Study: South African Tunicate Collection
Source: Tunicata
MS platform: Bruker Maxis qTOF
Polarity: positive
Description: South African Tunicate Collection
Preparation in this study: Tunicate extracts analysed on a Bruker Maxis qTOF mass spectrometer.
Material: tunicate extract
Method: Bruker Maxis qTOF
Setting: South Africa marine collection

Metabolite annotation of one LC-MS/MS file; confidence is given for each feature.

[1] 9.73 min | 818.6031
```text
184.074  100 <C5H15NO4P+>
185.075  12
818.605  8 <C48H85NO7P+ precursor>
```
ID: ether phosphatidylcholine; PC O-40:7; C48H84NO7P; [M+H]+.

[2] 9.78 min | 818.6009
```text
184.074  100 <C5H15NO4P+>
185.074  9
816.560  6
818.604  18 <C48H85NO7P+ precursor>
```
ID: Level 3: PC O-40:7 | C48H84NO7P | [M+H]+. Only the total of carbons and double bonds is known.

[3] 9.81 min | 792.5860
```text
125.000  10 <C2H6O4P+>
168.077  14
184.074  100 <C5H15NO4P+>
185.078  8
792.589  18 <C46H83NO7P+ precursor>
```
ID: [M+H]+ of PC O-38:6, C46H82NO7P (rule-based lipid annotation).

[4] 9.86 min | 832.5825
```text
166.066  4 <C12H8N+>
184.073  100 <C5H15NO4P+>
185.078  14
467.307  4
647.579  5
651.535  4
828.563  7
829.559  6
829.627  7
830.559  8
832.583  31 <C48H83NO8P+ precursor>
```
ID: Ion C48H83NO8P+, likely [M+H]+ of C48H82NO8P; structure open. Class: Glycerophospholipids.

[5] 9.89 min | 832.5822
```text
124.999  9 <C2H6O4P+>
184.074  100 <C5H15NO4P+>
185.076  7
829.561  5
829.638  5
830.578  7
832.581  34 <C48H83NO8P+ precursor>
```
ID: Lipid: PC 40:7 (C48H82NO8P, [M+H]+).

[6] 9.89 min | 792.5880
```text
168.080  9
184.074  100 <C5H15NO4P+>
185.077  4
431.309  4
435.220  13
436.224  5
792.594  22 <C46H83NO7P+ precursor>
```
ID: [M+H]+ of PC O-38:6, C46H82NO7P (rule-based lipid annotation).

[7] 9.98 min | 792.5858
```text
168.078  22 <C5H15NO3P+>
184.073  100 <C5H15NO4P+>
185.076  8
790.581  5
792.587  22 <C46H83NO7P+ precursor>
```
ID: Lipid: PC O-38:6 (C46H82NO7P, [M+H]+).

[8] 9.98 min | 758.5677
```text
184.075  100
185.077  6
204.087  4 <C8H14NO5+>
756.555  8
758.567  29 <C42H81NO8P+ precursor>
```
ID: PC 34:2, C42H80NO8P, [M+H]+; phosphatidylcholine by its class-specific fragments.

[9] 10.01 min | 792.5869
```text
124.997  4
168.079  16 <C5H15NO3P+>
184.074  100 <C5H15NO4P+>
185.073  9
651.543  5
790.534  5
792.589  21 <C46H83NO7P+ precursor>
```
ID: ether phosphatidylcholine; PC O-38:6; C46H82NO7P; [M+H]+. Only the total of carbons and double bonds is known.

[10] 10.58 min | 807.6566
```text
168.080  12
184.074  100 <C5H15NO4P+>
185.078  9
486.356  6 <C23H53NO7P+>
805.672  10
807.656  21 <C44H92N2O8P+ precursor>
```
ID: The ion is C44H92N2O8P+. Class: Glycerophospholipids.

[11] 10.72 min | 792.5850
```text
168.078  10 <C5H15NO3P+>
184.074  100 <C5H15NO4P+>
189.161  5
345.142  5
395.209  5
423.243  5
591.386  5 <C34H56O6P+>
788.533  5
789.447  6
792.585  28 <C46H83NO7P+ precursor>
```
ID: Level 3: PC O-38:6 | C46H82NO7P | [M+H]+.

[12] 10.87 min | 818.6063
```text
88.967  5
146.979  6
149.042  7
184.074  100 <C5H15NO4P+>
185.078  9
337.110  5
814.573  5
815.559  6
816.050  5
818.603  21 <C48H85NO7P+ precursor>
```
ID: [M+H]+ of PC O-40:7, C48H84NO7P.

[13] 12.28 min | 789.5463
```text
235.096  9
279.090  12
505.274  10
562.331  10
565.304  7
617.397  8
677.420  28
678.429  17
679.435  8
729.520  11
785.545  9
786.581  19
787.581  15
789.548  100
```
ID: Unassigned.

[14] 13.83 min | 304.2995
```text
91.055  11 <C7H7+>
212.239  15 <C14H30N+>
213.243  4
236.984  4
304.300  100 <C21H38N+ precursor>
```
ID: The ion is C21H38N+. Class: Benzene and substituted derivatives.
